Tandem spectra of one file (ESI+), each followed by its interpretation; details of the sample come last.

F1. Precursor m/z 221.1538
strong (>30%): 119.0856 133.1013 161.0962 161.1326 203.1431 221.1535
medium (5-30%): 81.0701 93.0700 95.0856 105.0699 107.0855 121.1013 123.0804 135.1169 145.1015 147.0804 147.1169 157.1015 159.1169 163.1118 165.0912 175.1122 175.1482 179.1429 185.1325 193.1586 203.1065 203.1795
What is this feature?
Ion formula C14H21O2+; adduct and structure open. tR 8.5 min.

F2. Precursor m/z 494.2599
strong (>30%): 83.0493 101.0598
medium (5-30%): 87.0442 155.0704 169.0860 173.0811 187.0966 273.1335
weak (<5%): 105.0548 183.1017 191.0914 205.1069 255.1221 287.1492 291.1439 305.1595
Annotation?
Likely formula C22H36O11 ([M+NH4]+, ion C22H40NO11+). Likely class: Carboxylic acids and derivatives. tR 8.5 min.

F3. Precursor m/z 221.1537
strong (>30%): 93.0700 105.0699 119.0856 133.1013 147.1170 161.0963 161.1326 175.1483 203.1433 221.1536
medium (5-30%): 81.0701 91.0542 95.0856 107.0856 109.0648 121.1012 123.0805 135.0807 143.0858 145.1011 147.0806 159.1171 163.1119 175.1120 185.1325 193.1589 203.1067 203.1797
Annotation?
Assigned ions: 161.1326 C12H17+, 161.0963 C11H13O+. Ion formula C14H21O2+; adduct and structure open. tR 8.6 min.

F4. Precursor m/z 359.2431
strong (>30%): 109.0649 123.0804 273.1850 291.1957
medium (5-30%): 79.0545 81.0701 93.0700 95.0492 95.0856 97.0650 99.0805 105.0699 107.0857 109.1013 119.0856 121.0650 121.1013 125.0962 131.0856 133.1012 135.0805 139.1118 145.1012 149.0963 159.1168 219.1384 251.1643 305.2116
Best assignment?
Fragments: 291.1957 C18H27O3+, 109.0649 C7H9O+. Likely formula C19H34O6 ([M+H]+, ion C19H35O6+). Likely class: Fatty Acyls. tR 8.7 min.

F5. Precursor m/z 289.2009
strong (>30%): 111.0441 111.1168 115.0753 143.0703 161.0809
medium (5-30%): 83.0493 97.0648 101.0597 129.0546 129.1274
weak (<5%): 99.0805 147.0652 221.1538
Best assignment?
Likely formula C15H28O5 ([M+H]+, ion C15H29O5+). tR 8.7 min.
Structure candidates for C15H28O5 [M+H]+, most likely first: O=C(O)CCCCCC(=O)OCCCCCCCCO (in silico), p=9%; COC(=O)CCCCC(=O)OCCCCCCCCO (in silico), p=6%; not listed, p=85%

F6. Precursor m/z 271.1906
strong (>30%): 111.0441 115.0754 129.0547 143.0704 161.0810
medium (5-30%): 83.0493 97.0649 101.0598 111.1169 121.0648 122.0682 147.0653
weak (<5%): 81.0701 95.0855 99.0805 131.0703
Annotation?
Ion formula C15H27O4+; adduct and structure open. tR 8.8 min.

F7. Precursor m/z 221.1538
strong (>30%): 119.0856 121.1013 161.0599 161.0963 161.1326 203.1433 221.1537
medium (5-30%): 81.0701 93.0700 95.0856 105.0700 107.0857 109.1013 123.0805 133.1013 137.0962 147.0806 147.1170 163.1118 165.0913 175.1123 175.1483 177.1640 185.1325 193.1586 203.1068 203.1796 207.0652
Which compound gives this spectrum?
Ion formula C14H21O2+; adduct and structure open. Possibly formed in the source. tR 8.8 min.

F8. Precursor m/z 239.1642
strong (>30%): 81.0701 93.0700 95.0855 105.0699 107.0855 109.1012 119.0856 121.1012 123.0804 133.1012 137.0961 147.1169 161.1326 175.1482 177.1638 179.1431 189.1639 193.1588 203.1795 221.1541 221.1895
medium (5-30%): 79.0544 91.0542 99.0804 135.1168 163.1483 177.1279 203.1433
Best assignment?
Main product ions: 221.1541 C14H21O2+, 177.1638 C13H21+, 121.1012 C9H13+, 95.0855 C7H11+. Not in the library, but it fragments like 11-Hydroxydrim-7-en-6-one (CC1=CC(=O)C2C(C)(C)CCCC2(C)C1CO) offset by +1.9793 = +O -CH2. Formula C14H22O3, [M+H]+. The formula is firmer than the structure. tR 8.8 min.

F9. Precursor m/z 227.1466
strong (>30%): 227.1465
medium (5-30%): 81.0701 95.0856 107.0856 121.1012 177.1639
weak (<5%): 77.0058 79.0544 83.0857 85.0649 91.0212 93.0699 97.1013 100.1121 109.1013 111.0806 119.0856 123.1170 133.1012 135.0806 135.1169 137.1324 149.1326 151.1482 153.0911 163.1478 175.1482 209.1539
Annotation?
Ion formula C13H23OS+; adduct and structure open. tR 8.9 min.

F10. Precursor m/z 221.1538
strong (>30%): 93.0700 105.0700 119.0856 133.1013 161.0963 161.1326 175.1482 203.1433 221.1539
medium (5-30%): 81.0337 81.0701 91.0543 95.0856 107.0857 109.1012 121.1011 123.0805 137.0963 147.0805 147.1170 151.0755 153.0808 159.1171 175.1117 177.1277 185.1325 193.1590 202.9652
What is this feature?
Peaks explained: 203.1433 C14H19O+, 161.1326 C12H17+. Ion formula C14H21O2+; adduct and structure open. Possibly formed in the source. tR 8.9 min.

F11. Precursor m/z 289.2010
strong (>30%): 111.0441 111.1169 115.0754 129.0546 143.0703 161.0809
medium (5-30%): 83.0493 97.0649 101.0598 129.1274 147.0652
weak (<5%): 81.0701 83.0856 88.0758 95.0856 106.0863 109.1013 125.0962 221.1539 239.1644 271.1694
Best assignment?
Likely formula C15H28O5 ([M+H]+, ion C15H29O5+). tR 8.9 min.
Structure candidates for C15H28O5 [M+H]+, most likely first: O=C(O)CCCCCC(=O)OCCCCCCCCO (in silico), p=9%; COC(=O)CCCCC(=O)OCCCCCCCCO (in silico), p=6%; not listed, p=85%

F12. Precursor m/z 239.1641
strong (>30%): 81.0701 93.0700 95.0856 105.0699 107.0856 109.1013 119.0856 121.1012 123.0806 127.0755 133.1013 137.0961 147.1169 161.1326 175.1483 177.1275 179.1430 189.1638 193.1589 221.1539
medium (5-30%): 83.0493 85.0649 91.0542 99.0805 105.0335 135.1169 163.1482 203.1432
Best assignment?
Ion formula C14H23O3+; adduct and structure open. tR 8.9 min.

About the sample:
Source given for the study: environmental samples
MS platform: Q Exactive
Study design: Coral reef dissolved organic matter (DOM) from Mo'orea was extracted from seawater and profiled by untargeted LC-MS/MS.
Setting: coral reef, Mo'orea
Method: Q Exactive LC-MS/MS, PPL extract
Material: seawater DOM (PPL extract)
Dataset: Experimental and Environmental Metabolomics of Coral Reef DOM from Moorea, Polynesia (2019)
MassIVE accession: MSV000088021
